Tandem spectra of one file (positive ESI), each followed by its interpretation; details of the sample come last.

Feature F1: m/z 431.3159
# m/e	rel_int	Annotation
113.0590	7	C6H9O2+
121.1012	6	C9H13+
133.1012	4
145.1006	3	C11H13+
147.1165	5	C11H15+
157.0998	9
159.1151	5
173.1342	6
175.1101	5
177.1274	3
177.1642	5	C13H21+
197.1325	5	C15H17+
211.1458	3
224.1532	3
251.1788	3
253.1942	36	C19H25+ (C8H18O4 lost)
254.2033	6
269.1890	6	C19H25O+ (C8H18O3 lost)
271.2043	72	C19H27O+ (C8H16O3 lost)
272.2112	15
355.2668	7
357.2230	4
411.2917	3
413.3055	58	C27H41O3+ (H2O lost)
414.3085	11
415.3159	4
429.2960	21
431.3157	100	precursor
What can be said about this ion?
Ion formula C27H43O4+; adduct and structure open. Class: Steroids and steroid derivatives. (p = 1.00). Eluted at 6.0 min.

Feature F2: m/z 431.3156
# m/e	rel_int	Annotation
85.0646	3	C5H9O+
107.0837	3
113.0591	3	C6H9O2+
121.1001	5	C9H13+
133.1003	3
147.1183	5
157.1015	11	C12H13+
159.1173	5	C12H15+
163.1099	2
171.1185	2
173.1289	3
177.1662	3
197.1329	3	C15H17+
211.1453	5
253.1948	31	C19H25+ (C8H18O4 lost)
254.1992	7
269.1889	6	C19H25O+ (C8H18O3 lost)
270.1991	2
271.2054	71	C19H27O+ (C8H16O3 lost)
272.2084	12
355.2592	5
356.2683	3
411.2857	3
413.3041	56	C27H41O3+ (H2O lost)
414.3082	15
415.3091	3
429.3010	13
431.3150	100	precursor
What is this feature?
Ion formula C27H43O4+; adduct and structure open. Class: Steroids and steroid derivatives. (p = 1.00). Eluted at 6.0 min.

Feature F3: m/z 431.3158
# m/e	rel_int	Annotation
85.0638	4	C5H9O+
121.0998	3
131.0851	3
133.1012	6
135.1176	3	C10H15+
142.0786	3
145.1030	5
147.1169	6	C11H15+
157.1003	6	C12H13+
159.1158	6	C12H15+
173.1330	5	C13H17+
175.1099	5
198.1378	3
211.1476	3	C16H19+
253.1943	30	C19H25+ (C8H18O4 lost)
254.1969	5
255.2079	3
269.1897	4	C19H25O+ (C8H18O3 lost)
271.2051	74	C19H27O+ (C8H16O3 lost)
272.2076	9
273.2179	4
355.2611	7	C24H35O2+ (C3H8O2 lost)
395.2979	3
413.3055	61	C27H41O3+ (H2O lost)
414.3069	18
415.3160	4
429.2997	13
431.3158	100	precursor
Which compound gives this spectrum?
Ion formula C27H43O4+; adduct and structure open. Class: Steroids and steroid derivatives. (p = 1.00). Eluted at 6.0 min.

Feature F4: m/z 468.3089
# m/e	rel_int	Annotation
80.0559	6
87.0437	7	C4H7O2+
102.0690	7
107.0830	10
121.1000	10
139.0740	6
142.0256	5	C2H9NO4P+
155.0083	5
173.1391	6
182.0936	6	C6H17NO3P+
198.0521	5	C5H13NO5P+
203.2101	5
247.1662	6
271.1565	6
296.2913	13
301.2737	5	C18H37O3+ (C4H10NO4P lost)
327.2887	100	C20H39O3+ (C2H8NO4P lost)
343.3662	6
347.2217	28
353.1551	16
393.2064	6
405.2463	6
407.2483	30
409.2512	6
450.2929	10
465.3416	6
466.2427	7
468.3095	31	precursor
Which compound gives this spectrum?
Lipid: LPE 17:0 (C22H46NO7P, [M+H]+). Eluted at 6.1 min.

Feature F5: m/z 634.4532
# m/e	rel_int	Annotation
87.0442	5	C4H7O2+
89.0596	20	C4H9O2+
103.0388	4	C4H7O3+
121.0639	5	C8H9O+
133.0862	21
147.0803	4	C10H11O+
147.1185	3
149.1371	3
165.0915	7	C10H13O2+
177.1136	10	C11H15NO+•
191.1038	3
221.1391	3	C10H21O5+
247.2048	15	C17H27O+
248.2137	4	C17H28O+•
257.2259	4	C19H29+
291.2304	16	C19H31O2+
292.2387	5	C19H32O2+•
317.2533	3
497.3094	3
557.3283	8
577.3353	5
579.3115	5
617.4303	20
618.4279	5
631.4423	10
632.4098	5
632.4401	6
634.4537	100	precursor
Annotation?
Ion formula C33H64NO10+; adduct and structure open. (p = 1.00). Eluted at 6.4 min.

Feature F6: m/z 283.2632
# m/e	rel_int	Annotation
81.0696	21	C6H9+
83.0853	28	C6H11+
85.1015	40	C6H13+ (C12H22O2 lost)
95.0857	24	C7H11+ (C11H24O2 lost)
97.1023	29
107.0856	19	C8H11+ (C10H24O2 lost)
109.1005	23	C8H13+ (C10H22O2 lost)
111.0795	14	C7H11O+ (C11H24O lost)
121.1003	26	C9H13+ (C9H22O2 lost)
123.1161	14	C9H15+ (C9H20O2 lost)
125.0963	19	C8H13O+ (C10H22O lost)
129.0909	17	C7H13O2+ (C11H22 lost)
135.1163	22	C10H15+ (C8H20O2 lost)
139.1122	33	C9H15O+ (C9H20O lost)
149.1319	32	C11H17+ (C7H18O2 lost)
153.1272	29	C10H17O+ (C8H18O lost)
163.1485	26
167.1428	18	C11H19O+ (C7H16O lost)
177.1639	24
181.1588	21	C12H21O+ (C6H14O lost)
195.1743	20	C13H23O+ (C5H12O lost)
209.1912	16
227.2012	14	C14H27O2+ (C4H8 lost)
247.2421	97	C18H31+ (2 H2O lost)
248.2439	17
265.2516	100	C18H33O+ (H2O lost)
266.2550	20
283.2619	17	precursor
Annotation?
Ion formula C18H35O2+; adduct and structure open. (p = 1.00). Eluted at 6.4 min.

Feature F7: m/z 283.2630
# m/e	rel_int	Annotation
81.0702	21	C6H9+
83.0853	34	C6H11+
85.1013	32	C6H13+ (C12H22O2 lost)
95.0852	26	C7H11+ (C11H24O2 lost)
97.0653	17	C6H9O+ (C12H26O lost)
97.1014	29	C7H13+ (C11H22O2 lost)
109.1007	19	C8H13+ (C10H22O2 lost)
111.0806	20	C7H11O+ (C11H24O lost)
111.1165	18	C8H15+ (C10H20O2 lost)
121.1006	25	C9H13+ (C9H22O2 lost)
125.0960	27	C8H13O+ (C10H22O lost)
135.1168	35	C10H15+ (C8H20O2 lost)
139.1115	39	C9H15O+ (C9H20O lost)
149.1324	40	C11H17+ (C7H18O2 lost)
153.1272	31	C10H17O+ (C8H18O lost)
157.1226	16	C9H17O2+ (C9H18 lost)
163.1479	26
167.1428	28	C11H19O+ (C7H16O lost)
177.1637	21
181.1581	19	C12H21O+ (C6H14O lost)
185.1531	15	C11H21O2+ (C7H14 lost)
191.1799	15
195.1743	20	C13H23O+ (C5H12O lost)
247.2420	91	C18H31+ (2 H2O lost)
248.2464	16
265.2523	100	C18H33O+ (H2O lost)
266.2558	23
283.2632	17	precursor
What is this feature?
Ion formula C18H35O2+; adduct and structure open. (p = 1.00). Eluted at 6.4 min.

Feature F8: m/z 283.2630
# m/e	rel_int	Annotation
81.0697	20	C6H9+
83.0855	37	C6H11+
85.1014	36	C6H13+ (C12H22O2 lost)
95.0858	27	C7H11+ (C11H24O2 lost)
97.0648	20	C6H9O+ (C12H26O lost)
97.1009	38	C7H13+ (C11H22O2 lost)
109.1015	20	C8H13+ (C10H22O2 lost)
111.0803	18	C7H11O+ (C11H24O lost)
111.1161	18	C8H15+ (C10H20O2 lost)
121.1013	31	C9H13+ (C9H22O2 lost)
125.0960	28	C8H13O+ (C10H22O lost)
135.1166	42	C10H15+ (C8H20O2 lost)
139.1120	32	C9H15O+ (C9H20O lost)
143.1060	16	C8H15O2+ (C10H20 lost)
149.1325	34	C11H17+ (C7H18O2 lost)
153.1264	31	C10H17O+ (C8H18O lost)
163.1483	30
167.1426	24	C11H19O+ (C7H16O lost)
177.1641	23
181.1589	22	C12H21O+ (C6H14O lost)
191.1796	16
195.1743	20	C13H23O+ (C5H12O lost)
209.1902	15	C14H25O+ (C4H10O lost)
247.2419	96	C18H31+ (2 H2O lost)
248.2452	21
265.2527	100	C18H33O+ (H2O lost)
266.2558	21
283.2621	23	precursor
Which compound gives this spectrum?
Ion formula C18H35O2+; adduct and structure open. (p = 1.00). Eluted at 6.4 min.

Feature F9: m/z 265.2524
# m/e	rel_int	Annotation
79.0542	3	C6H7+ (C12H26O lost)
81.0708	8
83.0854	12	C6H11+ (C12H22O lost)
85.0650	2	C5H9O+ (C13H24 lost)
93.0690	3	C7H9+ (C11H24O lost)
95.0860	12	C7H11+ (C11H22O lost)
97.0634	3
97.1017	10	C7H13+ (C11H20O lost)
99.0795	2	C6H11O+ (C12H22 lost)
107.0870	4
109.1002	8	C8H13+ (C10H20O lost)
111.0780	2
111.1164	5	C8H15+ (C10H18O lost)
113.0973	2
121.1013	13	C9H13+ (C9H20O lost)
123.1159	2	C9H15+ (C9H18O lost)
135.1142	10
136.1194	3
137.1314	2	C10H17+ (C8H16O lost)
139.1137	2
149.1331	10	C11H17+ (C7H16O lost)
163.1481	6	C12H19+ (C6H14O lost)
177.1629	7	C13H21+ (C5H12O lost)
191.1835	3
205.2019	2
247.2417	32	C18H31+ (H2O lost)
248.2457	10
265.2533	100	precursor
Which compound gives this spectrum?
Ion formula C18H33O+; adduct and structure open. Class: Fatty Acyls. (p = 1.00). Eluted at 6.4 min.

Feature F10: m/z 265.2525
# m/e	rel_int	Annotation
79.0545	4	C6H7+ (C12H26O lost)
81.0694	10	C6H9+ (C12H24O lost)
83.0852	15	C6H11+ (C12H22O lost)
95.0856	12	C7H11+ (C11H22O lost)
97.0628	4
97.1014	13	C7H13+ (C11H20O lost)
107.0848	6	C8H11+ (C10H22O lost)
109.1023	9
110.1047	3
111.0779	5
111.1158	5	C8H15+ (C10H18O lost)
121.1005	19	C9H13+ (C9H20O lost)
123.1165	7	C9H15+ (C9H18O lost)
125.1336	4
135.1160	16	C10H15+ (C8H18O lost)
137.1294	6
141.1266	3	C9H17O+ (C9H16 lost)
149.1331	13	C11H17+ (C7H16O lost)
151.1479	3	C11H19+ (C7H14O lost)
153.1273	3	C10H17O+ (C8H16 lost)
163.1479	6	C12H19+ (C6H14O lost)
164.1611	2
165.1641	3	C12H21+ (C6H12O lost)
177.1625	4	C13H21+ (C5H12O lost)
191.1807	5
247.2417	36	C18H31+ (H2O lost)
248.2421	7
265.2516	100	precursor
Best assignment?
Ion formula C18H33O+; adduct and structure open. (p = 1.00). Eluted at 6.4 min.

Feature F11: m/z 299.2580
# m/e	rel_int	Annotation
81.0706	65	C6H9+
83.0852	51	C6H11+
95.0863	65	C7H11+
97.1009	38	C7H13+
99.0800	58	C6H11O+
109.1014	34	C8H13+ (C10H22O3 lost)
110.1053	18
111.1110	16
123.1144	13
125.1318	12	C9H17+ (C9H18O3 lost)
138.1295	19
139.1419	12
150.1347	14
157.1195	16
163.1484	15	C12H19+ (C6H16O3 lost)
179.1797	58	C13H23+ (C5H12O3 lost)
225.1818	13
245.2301	12
246.2277	13
253.2523	55	C17H33O+ (CH2O2 lost)
254.2553	14
263.2347	26
264.2367	12
265.2539	22
281.2444	43
282.2561	23
283.2612	12
299.2558	100	precursor
Annotation?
Ion formula C18H35O3+; adduct and structure open. (p = 0.99). Eluted at 6.5 min.

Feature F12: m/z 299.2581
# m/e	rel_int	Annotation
81.0701	9	C6H9+
83.0855	9	C6H11+
95.0857	8	C7H11+
97.1009	11	C7H13+
107.0857	5	C8H11+ (C10H24O3 lost)
109.1009	7	C8H13+ (C10H22O3 lost)
111.1172	10	C8H15+ (C10H20O3 lost)
121.1005	3	C9H13+ (C9H22O3 lost)
123.1166	9	C9H15+ (C9H20O3 lost)
125.1317	6	C9H17+ (C9H18O3 lost)
133.1000	3
141.1271	34	C9H17O+ (C9H18O2 lost)
142.1305	3
147.1160	3	C11H15+ (C7H20O3 lost)
151.1133	3
161.1328	3	C12H17+ (C6H18O3 lost)
179.1410	5
179.1805	3
193.1577	4
235.2428	4	C17H31+ (CH2O2 + H2O lost)
245.2267	13	C18H29+ (3 H2O lost)
253.2515	21	C17H33O+ (CH2O2 lost)
254.2562	3
263.2366	19	C18H31O+ (2 H2O lost)
264.2425	4
281.2457	16	C18H33O2+ (H2O lost)
282.2536	3
299.2577	100	precursor
What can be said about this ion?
Ion formula C18H35O3+; adduct and structure open. Class: Fatty Acyls. (p = 1.00). Eluted at 6.6 min.

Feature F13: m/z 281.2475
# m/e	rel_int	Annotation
79.0556	7
81.0697	40	C6H9+
83.0851	19	C6H11+ (C12H22O2 lost)
95.0858	24	C7H11+ (C11H22O2 lost)
97.0998	22
107.0855	8	C8H11+ (C10H22O2 lost)
109.1001	22	C8H13+ (C10H20O2 lost)
111.1160	20	C8H15+ (C10H18O2 lost)
119.0855	6	C9H11+ (C9H22O2 lost)
121.0998	7
123.1172	36	C9H15+ (C9H18O2 lost)
125.0966	7	C8H13O+ (C10H20O lost)
125.1346	8
133.0992	7
137.0943	6
139.1117	6	C9H15O+ (C9H18O lost)
141.1279	100	C9H17O+ (C9H16O lost)
142.1292	9
147.1157	7	C11H15+ (C7H18O2 lost)
151.1133	8
163.1455	7
175.1469	8
235.2427	10	C17H31+ (CH2O2 lost)
245.2261	24	C18H29+ (2 H2O lost)
253.2528	28	C17H33O+ (CO lost)
254.2547	7
263.2374	13	C18H31O+ (H2O lost)
281.2507	21
What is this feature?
Ion formula C18H33O2+; adduct and structure open. (p = 1.00). Eluted at 6.6 min.

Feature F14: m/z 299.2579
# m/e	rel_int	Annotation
81.0701	9	C6H9+
83.0857	10	C6H11+
95.0858	8	C7H11+
97.1009	12	C7H13+
107.0851	5	C8H11+ (C10H24O3 lost)
109.1005	6	C8H13+ (C10H22O3 lost)
111.1164	9	C8H15+ (C10H20O3 lost)
123.1164	9	C9H15+ (C9H20O3 lost)
125.1324	5	C9H17+ (C9H18O3 lost)
133.1008	4
137.1318	3	C10H17+ (C8H18O3 lost)
141.1273	33	C9H17O+ (C9H18O2 lost)
142.1310	3
147.1171	3	C11H15+ (C7H20O3 lost)
161.1313	4	C12H17+ (C6H18O3 lost)
165.1273	3
169.1585	3	C11H21O+ (C7H14O2 lost)
179.1436	5
181.1580	3	C12H21O+ (C6H14O2 lost)
235.2410	3	C17H31+ (CH2O2 + H2O lost)
245.2265	12	C18H29+ (3 H2O lost)
246.2289	3
253.2527	25	C17H33O+ (CH2O2 lost)
254.2551	3
263.2370	20	C18H31O+ (2 H2O lost)
281.2476	22	C18H33O2+ (H2O lost)
282.2498	4
299.2577	100	precursor
What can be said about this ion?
Ion formula C18H35O3+; adduct and structure open. Class: Fatty Acyls. (p = 1.00). Eluted at 6.6 min.

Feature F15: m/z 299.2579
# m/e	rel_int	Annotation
81.0698	9	C6H9+
83.0854	10	C6H11+
95.0853	6	C7H11+
97.1009	11	C7H13+
107.0858	5	C8H11+ (C10H24O3 lost)
109.1008	6	C8H13+ (C10H22O3 lost)
111.1161	9	C8H15+ (C10H20O3 lost)
123.1167	10	C9H15+ (C9H20O3 lost)
125.1318	5	C9H17+ (C9H18O3 lost)
133.1005	4
137.1328	3	C10H17+ (C8H18O3 lost)
139.1479	3	C10H19+ (C8H16O3 lost)
141.1273	33	C9H17O+ (C9H18O2 lost)
142.1299	4
151.1125	3	C10H15O+ (C8H20O2 lost)
163.1490	3
179.1437	4
181.1575	3	C12H21O+ (C6H14O2 lost)
193.1585	4
235.2425	4	C17H31+ (CH2O2 + H2O lost)
245.2267	12	C18H29+ (3 H2O lost)
253.2519	25	C17H33O+ (CH2O2 lost)
254.2538	3
263.2363	18	C18H31O+ (2 H2O lost)
264.2410	3
281.2467	20	C18H33O2+ (H2O lost)
282.2514	4
299.2579	100	precursor
What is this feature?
Ion formula C18H35O3+; adduct and structure open. (p = 1.00). Eluted at 6.6 min.

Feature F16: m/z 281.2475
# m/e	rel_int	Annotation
81.0701	36	C6H9+
83.0857	32	C6H11+ (C12H22O2 lost)
95.0858	25	C7H11+ (C11H22O2 lost)
97.1013	26	C7H13+ (C11H20O2 lost)
105.0694	7	C8H9+ (C10H24O2 lost)
107.0848	23	C8H11+ (C10H22O2 lost)
109.1010	19	C8H13+ (C10H20O2 lost)
111.1159	14	C8H15+ (C10H18O2 lost)
119.0857	11	C9H11+ (C9H22O2 lost)
121.0977	8
123.1175	37	C9H15+ (C9H18O2 lost)
133.1000	11
135.1177	7
137.1317	8	C10H17+ (C8H16O2 lost)
141.1273	100	C9H17O+ (C9H16O lost)
142.1309	18
147.1167	13	C11H15+ (C7H18O2 lost)
149.1348	7
151.1093	9
161.1305	10
165.1275	7	C11H17O+ (C7H16O lost)
169.1582	7	C11H21O+ (C7H12O lost)
235.2460	8
245.2272	26	C18H29+ (2 H2O lost)
253.2529	38	C17H33O+ (CO lost)
254.2590	7
263.2380	20
281.2482	39	precursor
Best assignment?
Ion formula C18H33O2+; adduct and structure open. (p = 1.00). Eluted at 6.6 min.

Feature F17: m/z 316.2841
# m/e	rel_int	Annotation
81.0698	7	C6H9+
83.0853	5	C6H11+
95.0858	8	C7H11+
105.0729	3
109.0999	3
111.1156	4
121.1014	3
133.0995	6
135.1163	5	C10H15+ (C8H23NO3 lost)
139.1146	3
141.1270	22	C9H17O+ (C9H21NO2 lost)
142.1321	4
151.1122	6	C10H15O+ (C8H23NO2 lost)
151.1464	3
169.1581	6	C11H21O+ (C7H17NO2 lost)
177.1661	3
179.1887	3
199.1654	3
235.2320	2
245.2277	4
253.2472	4
255.2616	4
263.2359	7	C18H31O+ (2 H2O + NH3 lost)
281.2431	8
282.2408	3
299.0136	3
299.2585	100	C18H35O3+ (NH3 lost)
300.2645	22
What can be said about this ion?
C18H38NO3+; most likely C18H34O3 as [M+NH4]+. No structure assigned. Class: Fatty Acyls. (p = 0.95). Eluted at 6.6 min.
Structure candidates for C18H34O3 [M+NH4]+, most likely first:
  28% 10-Oxooctadecanoic acid, CCCCCCCCC(=O)CCCCCCCCC(=O)O
  5% FA 18:1+1O, CCCCCCCCC1OC1CCCCCCCC(=O)O
  67% other

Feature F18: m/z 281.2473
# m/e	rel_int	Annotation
79.0535	9	C6H7+
81.0696	31	C6H9+
83.0868	30
93.0699	7	C7H9+ (C11H24O2 lost)
95.0857	25	C7H11+ (C11H22O2 lost)
97.1013	27	C7H13+ (C11H20O2 lost)
107.0852	20	C8H11+ (C10H22O2 lost)
109.1009	20	C8H13+ (C10H20O2 lost)
111.1168	18	C8H15+ (C10H18O2 lost)
119.0864	15
121.0996	6
123.1170	33	C9H15+ (C9H18O2 lost)
125.0963	6	C8H13O+ (C10H20O lost)
133.1009	12
135.1169	6	C10H15+ (C8H18O2 lost)
137.1318	10	C10H17+ (C8H16O2 lost)
141.1275	100	C9H17O+ (C9H16O lost)
142.1322	7
147.1166	6	C11H15+ (C7H18O2 lost)
161.1327	8
165.1256	6
169.1584	7	C11H21O+ (C7H12O lost)
245.2273	24
246.2268	6
253.2527	41	C17H33O+ (CO lost)
254.2546	8
263.2379	19
281.2463	38	precursor
What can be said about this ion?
Ion formula C18H33O2+; adduct and structure open. (p = 1.00). Eluted at 6.6 min.

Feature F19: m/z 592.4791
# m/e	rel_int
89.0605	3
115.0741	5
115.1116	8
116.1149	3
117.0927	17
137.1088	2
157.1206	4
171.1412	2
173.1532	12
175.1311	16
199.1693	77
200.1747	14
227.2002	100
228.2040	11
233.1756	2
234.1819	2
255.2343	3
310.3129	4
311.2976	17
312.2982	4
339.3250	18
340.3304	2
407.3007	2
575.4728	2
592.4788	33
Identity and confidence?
No annotation. Eluted at 8.7 min.

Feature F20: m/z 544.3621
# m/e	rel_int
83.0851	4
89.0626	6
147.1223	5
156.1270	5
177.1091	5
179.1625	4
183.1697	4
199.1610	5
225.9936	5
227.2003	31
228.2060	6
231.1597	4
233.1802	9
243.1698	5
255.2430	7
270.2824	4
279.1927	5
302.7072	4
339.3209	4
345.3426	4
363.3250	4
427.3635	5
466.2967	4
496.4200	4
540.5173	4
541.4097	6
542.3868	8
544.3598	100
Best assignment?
Unassigned. Eluted at 8.7 min.

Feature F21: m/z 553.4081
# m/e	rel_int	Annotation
145.9424	1
227.2024	1
228.2016	1
311.2935	2	C20H39O2+
312.3002	1
551.3755	1
553.4074	100	precursor
What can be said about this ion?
Ion formula C30H58NaO7+; adduct and structure open. Another ion of the same compound would help confirm this. (p = 0.92). Eluted at 8.8 min.

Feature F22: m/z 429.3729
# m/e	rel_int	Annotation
85.1017	1	C6H13+
123.0782	1
123.1177	1
137.0971	1
149.0953	3	C10H13O+
163.1117	8	C11H15O+
165.0903	31	C10H13O2+
166.0944	6
167.0706	2
173.1302	2
177.0911	7	C11H13O2+
178.0928	1
179.1063	1	C11H15O2+
187.1152	1
191.1063	3	C12H15O2+
201.1251	2
205.1219	5	C13H17O2+
219.1367	3	C14H19O2+
233.1553	4
247.1692	2	C16H23O2+ (C13H26 lost)
261.1830	4
275.1989	3	C18H27O2+ (C11H22 lost)
289.2197	3
303.2311	2	C20H31O2+ (C9H18 lost)
317.2452	1
411.3629	3	C29H47O+ (H2O lost)
427.3023	2
429.3732	100	precursor
Annotation?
Ion formula probably C29H49O2+. (p = 0.82). Eluted at 9.1 min.

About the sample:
Source: Homo sapiens
Instrument: maXis
Study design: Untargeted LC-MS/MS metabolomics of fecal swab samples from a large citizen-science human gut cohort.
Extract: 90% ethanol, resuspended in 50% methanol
Material: feces
Clinical group: unhealthy (not otherwise specified)
Title: AmericanGut3K dataset
Repository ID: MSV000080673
